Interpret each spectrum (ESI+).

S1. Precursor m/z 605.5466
(93.0685, 3); (95.0849, 27) C7H11+; (97.1005, 19) C7H13+; (107.0850, 4) C8H11+; (109.1007, 20) C8H13+; (111.1165, 13) C8H15+; (115.0835, 2); (121.1006, 15) C9H13+;
(123.1162, 12) C9H15+; (135.1166, 16) C10H15+; (137.1320, 4) C10H17+; (149.1316, 9) C11H17+; (151.1484, 4) C11H19+; (165.1637, 4) C12H21+; (179.1790, 3) C13H23+; (206.9768, 5);
(247.2401, 8) C18H31+; (265.2523, 20) C18H33O+; (267.2693, 5); (268.3351, 2); (276.2509, 2); (308.7780, 2); (317.2654, 2); (394.0569, 2);
(394.8539, 2); (412.6853, 2); (421.2106, 9); (422.2130, 3); (424.9028, 2); (453.8205, 2); (605.5487, 100) C39H73O4+ precursor
Which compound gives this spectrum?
Ion C39H73O4+, likely [M+H-H2O]+ of C39H74O5; structure open. Class: Glycerolipids. Estimated probability 0.97. Retention time: 1295 s.

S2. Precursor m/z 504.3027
(120.9657, 9); (195.0025, 11) C3H9NaO6P+; (341.3038, 36) C21H41O3+; (381.2964, 6) C21H42NaO4+; (443.2519, 16) C21H41NaO6P+ loss of C2H7NO; (461.2622, 100) C21H43NaO7P+ loss of C2H5N
Which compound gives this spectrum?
LPE 18:0, C23H48NO7P, [M+Na]+ (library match). Branching and the place of the chain on the backbone are not determined. Retention time: 1454 s.

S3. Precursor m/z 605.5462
(93.0696, 3) C7H9+; (95.0850, 33) C7H11+; (97.1007, 21) C7H13+; (107.0849, 6) C8H11+; (109.1006, 22) C8H13+; (110.0102, 3); (111.1164, 9) C8H15+; (119.0578, 2);
(121.1007, 14) C9H13+; (123.1162, 10) C9H15+; (129.0699, 2) C10H9+; (135.1162, 13) C10H15+; (137.1316, 5) C10H17+; (146.0979, 2); (146.1923, 2); (149.1320, 9) C11H17+;
(151.1484, 5) C11H19+; (165.1631, 4) C12H21+; (167.1762, 3); (247.2414, 7) C18H31+; (265.2519, 16) C18H33O+; (267.2668, 10) C18H35O+; (284.7656, 3); (298.3172, 2);
(334.7266, 2); (362.8041, 3); (369.3552, 2); (388.3634, 2); (456.3586, 3); (524.2267, 2); (605.5489, 100) C39H73O4+ precursor
What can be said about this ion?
Ion C39H73O4+, likely [M+H-H2O]+ of C39H74O5; structure open. Class: Glycerolipids. Estimated probability 0.92. Retention time: 1355 s.

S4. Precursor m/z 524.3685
(104.1065, 45) C5H14NO+; (184.0728, 100) C5H15NO4P+; (506.3592, 10) C26H53NO6P+ loss of H2O; (524.3710, 19) C26H55NO7P+ precursor
Best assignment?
lysophosphatidylcholine; LPC 18:0; C26H54NO7P; [M+H]+. Branching and the place of the chain on the backbone are not determined. Retention time: 1485 s.

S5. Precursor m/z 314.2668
(95.0849, 38) C7H11+; (97.1005, 34) C7H13+; (99.0799, 19) C6H11O+; (107.0845, 3) C8H11+; (109.1007, 35) C8H13+; (111.1164, 18) C8H15+; (113.0954, 13) C7H13O+; (121.1007, 4) C9H13+;
(123.1164, 20) C9H15+; (125.1318, 3) C9H17+; (127.1111, 5) C8H15O+; (128.9530, 5); (135.1166, 3) C10H15+; (136.0886, 2); (137.1320, 10) C10H17+; (141.1271, 3) C9H17O+;
(151.1478, 6) C11H19+; (157.1591, 2) C10H21O+; (165.1633, 3) C12H21+; (175.8550, 2); (179.1806, 2); (184.7842, 2); (202.9213, 2); (228.8994, 3);
(249.2574, 12); (255.8879, 7); (267.2668, 8); (278.2466, 10) C18H32NO+ loss of 2 H2O; (296.2570, 10) C18H34NO2+ loss of H2O; (296.2921, 4); (314.2678, 100) C18H36NO3+ precursor
What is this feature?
Ion C18H36NO3+, likely [M+H]+ of C18H35NO3; structure open. Estimated probability 0.81. Retention time: 1354 s.

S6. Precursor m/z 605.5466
(93.0697, 9) C7H9+; (95.0849, 54) C7H11+; (97.1008, 21) C7H13+; (104.1068, 12); (107.0855, 6) C8H11+; (109.1006, 33) C8H13+; (111.1165, 13) C8H15+; (120.0508, 4);
(121.1008, 21) C9H13+; (123.1165, 18) C9H15+; (128.9526, 5); (135.1165, 20) C10H15+; (137.1321, 10) C10H17+; (141.9905, 3); (149.1318, 9) C11H17+; (151.1472, 6) C11H19+;
(163.1490, 6); (165.1620, 5); (170.1224, 4); (240.8212, 3); (247.2421, 10) C18H31+; (265.2520, 18) C18H33O+; (267.2685, 9) C18H35O+; (293.0160, 4);
(412.3173, 4); (442.5303, 4); (464.7038, 4); (488.2806, 39); (547.3605, 10); (598.0801, 4); (605.5488, 100) C39H73O4+ precursor
What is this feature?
Ion C39H73O4+, likely [M+H-H2O]+ of C39H74O5; structure open. Estimated probability 0.99. Retention time: 1425 s.

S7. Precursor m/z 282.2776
(95.0850, 7) C7H11+; (97.0642, 3) C6H9O+; (97.1006, 11) C7H13+; (100.0752, 5) C5H10NO+; (107.0849, 2) C8H11+; (109.1007, 6) C8H13+; (111.0800, 4) C7H11O+; (111.1163, 9) C8H15+;
(114.0909, 9) C6H12NO+; (121.1008, 6) C9H13+; (123.1165, 4) C9H15+; (125.0956, 4) C8H13O+; (125.1320, 3) C9H17+; (128.1066, 7) C7H14NO+; (135.1164, 9) C10H15+; (137.1321, 3) C10H17+;
(139.1115, 4) C9H15O+; (142.1223, 6) C8H16NO+; (149.1321, 10) C11H17+; (151.1480, 2) C11H19+; (153.1271, 3) C10H17O+; (156.1379, 5) C9H18NO+; (163.1477, 6); (165.1633, 2) C12H21+;
(167.1427, 2) C11H19O+; (170.1535, 4) C10H20NO+; (177.1633, 4); (181.1580, 2) C12H21O+; (184.1693, 3) C11H22NO+ loss of C7H14; (191.1788, 4); (198.1848, 3) C12H24NO+ loss of C6H12; (212.2003, 4) C13H26NO+ loss of C5H10;
(226.2157, 3) C14H28NO+ loss of C4H8; (247.2413, 32) C18H31+ loss of H2O + NH3; (265.2519, 29) C18H33O+ loss of NH3; (282.2781, 100) C18H36NO+ precursor
Annotation?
Lipid FA 18:1 amide (C18H35NO, [M+H]+), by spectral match. Class: fatty acid amide. Retention time: 1448 s.

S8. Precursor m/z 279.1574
(95.0849, 22) C7H11+; (109.1008, 36) C8H13+; (123.1165, 27) C9H15+; (129.9076, 14); (135.1163, 16) C10H15+; (143.9047, 15); (149.0229, 100) C8H5O3+; (170.8059, 14);
(201.0464, 20); (261.2205, 25); (265.2814, 15)
Identity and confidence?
Ion C16H23O4+, likely [M+H]+ of C16H22O4; structure open. Class: Benzene and substituted derivatives. Estimated probability 0.96. Retention time: 1392 s.
Chance of each structure for C16H22O4 [M+H]+: 0.30 Dibutyl phthalate, CCCCOC(=O)c1ccccc1C(=O)OCCCC | 0.05 Diisobutyl phthalate, CC(C)COC(=O)c1ccccc1C(=O)OCC(C)C | 0.65 none of these

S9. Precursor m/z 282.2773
(95.0850, 5) C7H11+; (97.0643, 2) C6H9O+; (97.1007, 7) C7H13+; (100.0752, 3) C5H10NO+; (107.0852, 2) C8H11+; (109.1008, 4) C8H13+; (111.0801, 3) C7H11O+; (111.1164, 6) C8H15+;
(114.0910, 6) C6H12NO+; (121.1009, 4) C9H13+; (123.1165, 3) C9H15+; (125.0957, 3) C8H13O+; (125.1321, 2) C9H17+; (128.1067, 5) C7H14NO+; (135.1165, 7) C10H15+; (137.1322, 2) C10H17+;
(139.1115, 3) C9H15O+; (142.1223, 4) C8H16NO+; (149.1322, 5) C11H17+; (151.1478, 2) C11H19+; (153.1272, 2) C10H17O+; (156.1379, 3) C9H18NO+; (163.1479, 4); (165.1636, 2) C12H21+;
(167.1427, 2) C11H19O+; (170.1535, 3) C10H20NO+; (177.1634, 3); (181.1584, 1) C12H21O+; (184.1694, 2) C11H22NO+ loss of C7H14; (191.1791, 2); (198.1849, 2) C12H24NO+ loss of C6H12; (212.2005, 2) C13H26NO+ loss of C5H10;
(226.2157, 2) C14H28NO+ loss of C4H8; (247.2414, 22) C18H31+ loss of H2O + NH3; (265.2520, 19) C18H33O+ loss of NH3; (282.2783, 100) C18H36NO+ precursor
Identity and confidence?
Lipid FA 18:1 amide (C18H35NO, [M+H]+), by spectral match. The chain is known only by its carbons and double bonds. Retention time: 1386 s.

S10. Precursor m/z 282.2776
(95.0850, 7) C7H11+; (97.0643, 3) C6H9O+; (97.1007, 11) C7H13+; (100.0753, 4) C5H10NO+; (107.0851, 2) C8H11+; (109.1008, 6) C8H13+; (111.0801, 4) C7H11O+; (111.1164, 8) C8H15+;
(114.0909, 8) C6H12NO+; (121.1009, 7) C9H13+; (123.1164, 4) C9H15+; (125.0957, 4) C8H13O+; (125.1321, 3) C9H17+; (128.1066, 7) C7H14NO+; (135.1165, 10) C10H15+; (137.1321, 3) C10H17+;
(139.1115, 4) C9H15O+; (142.1223, 5) C8H16NO+; (149.1322, 10) C11H17+; (151.1479, 3) C11H19+; (153.1272, 3) C10H17O+; (156.1380, 5) C9H18NO+; (163.1478, 7); (165.1636, 2) C12H21+;
(167.1426, 3) C11H19O+; (170.1536, 4) C10H20NO+; (177.1634, 4); (181.1582, 2) C12H21O+; (184.1691, 3) C11H22NO+ loss of C7H14; (191.1791, 3); (198.1849, 3) C12H24NO+ loss of C6H12; (212.2003, 3) C13H26NO+ loss of C5H10;
(226.2161, 3) C14H28NO+ loss of C4H8; (247.2414, 33) C18H31+ loss of H2O + NH3; (265.2520, 28) C18H33O+ loss of NH3; (282.2782, 100) C18H36NO+ precursor
What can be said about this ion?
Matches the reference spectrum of FA 18:1 amide: C18H35NO, ion [M+H]+. Double-bond position and branching are not determined. Class: fatty acid amide. Retention time: 1297 s.

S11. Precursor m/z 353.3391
(95.0850, 39) C7H11+; (97.1007, 45) C7H13+; (107.0850, 5) C8H11+; (109.1008, 100) C8H13+; (111.1164, 49) C8H15+; (121.1009, 8) C9H13+; (123.1165, 80) C9H15+; (125.1321, 18) C9H17+;
(127.1113, 18) C8H15O+; (135.1165, 11) C10H15+; (137.1322, 51) C10H17+; (149.1322, 31) C11H17+; (151.1478, 64) C11H19+; (163.1478, 10) C12H19+; (165.1634, 18) C12H21+; (167.1427, 5) C11H19O+;
(177.1634, 11) C13H21+; (179.1792, 11) C13H23+; (191.1790, 38) C14H23+; (193.1947, 15) C14H25+; (205.1946, 7); (207.2102, 7) C15H27+; (219.2102, 4); (233.2258, 9);
(247.2413, 5); (275.2729, 6) C20H35+ loss of C3H10O2; (308.2941, 9); (317.3190, 6) C23H41+ loss of 2 H2O
Best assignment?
Ion C23H45O2+, likely [M+H]+ of C23H44O2; structure open. Estimated probability 0.93. Retention time: 1430 s.

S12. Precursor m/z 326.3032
(266.9882, 5); (267.2676, 100) C18H35O+ loss of C2H5NO; (298.3094, 9) C19H40NO+ loss of CO
What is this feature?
Ion formula C20H40NO2+; adduct and structure open. Estimated probability 1.00. Retention time: 1445 s.

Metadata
Organism: Homo sapiens
Mass spectrometer: LTQ Orbitrap Velos
Study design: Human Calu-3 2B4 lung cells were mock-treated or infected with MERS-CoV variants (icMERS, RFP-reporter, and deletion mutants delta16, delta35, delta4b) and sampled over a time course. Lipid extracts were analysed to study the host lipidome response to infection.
Method: lipidomics, positive mode
Time: 0 hours
Material: Calu-3 2B4 cells
Treatment: MERS-CoV delta35 mutant infection
Dataset: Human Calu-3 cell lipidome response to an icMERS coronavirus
